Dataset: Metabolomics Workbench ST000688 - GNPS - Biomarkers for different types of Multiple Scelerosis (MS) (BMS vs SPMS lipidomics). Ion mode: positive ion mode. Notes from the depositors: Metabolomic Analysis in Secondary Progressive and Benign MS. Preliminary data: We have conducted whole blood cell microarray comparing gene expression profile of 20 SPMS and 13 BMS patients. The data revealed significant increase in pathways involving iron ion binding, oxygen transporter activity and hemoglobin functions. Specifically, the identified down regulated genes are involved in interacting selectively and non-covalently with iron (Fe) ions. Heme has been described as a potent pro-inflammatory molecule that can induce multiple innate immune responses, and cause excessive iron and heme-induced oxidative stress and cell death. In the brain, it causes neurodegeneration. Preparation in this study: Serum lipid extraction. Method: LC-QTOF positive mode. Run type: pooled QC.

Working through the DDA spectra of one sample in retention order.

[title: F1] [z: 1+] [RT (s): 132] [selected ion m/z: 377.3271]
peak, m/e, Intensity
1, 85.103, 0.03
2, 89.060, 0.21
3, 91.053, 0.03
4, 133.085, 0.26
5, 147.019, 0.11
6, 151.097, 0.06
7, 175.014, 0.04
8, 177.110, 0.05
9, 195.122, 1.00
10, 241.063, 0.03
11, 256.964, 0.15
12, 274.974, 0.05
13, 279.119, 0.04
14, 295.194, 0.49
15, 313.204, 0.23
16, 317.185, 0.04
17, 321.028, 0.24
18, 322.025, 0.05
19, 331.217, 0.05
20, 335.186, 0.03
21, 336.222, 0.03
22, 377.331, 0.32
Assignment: C21H45O5+; most likely C21H44O5 as [M+H]+. No structure assigned. Likely class: Organooxygen compounds. Estimated probability 0.91.
Possible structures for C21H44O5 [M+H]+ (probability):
  0.38 2-[2-[2-(2-tridecoxyethoxy)ethoxy]ethoxy]ethanol, CCCCCCCCCCCCCOCCOCCOCCOCCO
  0.62 other
Assigned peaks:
  195.122: C8H19O5+ loss of C13H26
  151.097: C6H15O4+

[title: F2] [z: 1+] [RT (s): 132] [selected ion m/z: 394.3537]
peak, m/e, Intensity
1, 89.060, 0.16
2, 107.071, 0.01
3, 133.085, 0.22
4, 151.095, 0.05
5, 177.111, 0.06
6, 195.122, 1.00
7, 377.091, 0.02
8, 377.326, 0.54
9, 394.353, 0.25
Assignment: C21H48NO5+; most likely C21H44O5 as [M+NH4]+. No structure assigned. Likely class: Organooxygen compounds. Estimated probability 0.95.
Possible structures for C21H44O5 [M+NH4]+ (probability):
  0.26 2-[2-[2-(2-tridecoxyethoxy)ethoxy]ethoxy]ethanol, CCCCCCCCCCCCCOCCOCCOCCOCCO
  0.03 2-[2-[2-[2-(11-methyldodecoxy)ethoxy]ethoxy]ethoxy]ethanol, CC(C)CCCCCCCCCCOCCOCCOCCOCCO
  0.71 other
Assigned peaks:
  394.353: precursor
  377.326: C21H45O5+ loss of NH3
  195.122: C8H19O5+ loss of C13H29N
  151.095: C6H15O4+

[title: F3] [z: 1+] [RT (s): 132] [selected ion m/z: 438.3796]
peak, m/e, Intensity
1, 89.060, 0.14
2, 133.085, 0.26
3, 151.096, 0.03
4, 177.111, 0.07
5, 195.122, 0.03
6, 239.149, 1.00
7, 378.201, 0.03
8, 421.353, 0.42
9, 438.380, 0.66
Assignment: C23H52NO6+; most likely C23H48O6 as [M+NH4]+. No structure assigned. Estimated probability 0.98.
Possible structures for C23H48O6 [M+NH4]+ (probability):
  0.20 2-[2-[2-[2-(2-tridecoxyethoxy)ethoxy]ethoxy]ethoxy]ethanol, CCCCCCCCCCCCCOCCOCCOCCOCCOCCO
  0.08 CCCCCCCCCCCC(C)OCCOCCOCCOCCOCCO (in silico)
  0.03 CC(C)CC(C)CCCC(C)CCOCCOCCOCCOCCOCCO
  0.69 other
Assigned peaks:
  438.380: precursor
  421.353: C23H49O6+ loss of NH3
  239.149: C10H23O6+ loss of C13H29N
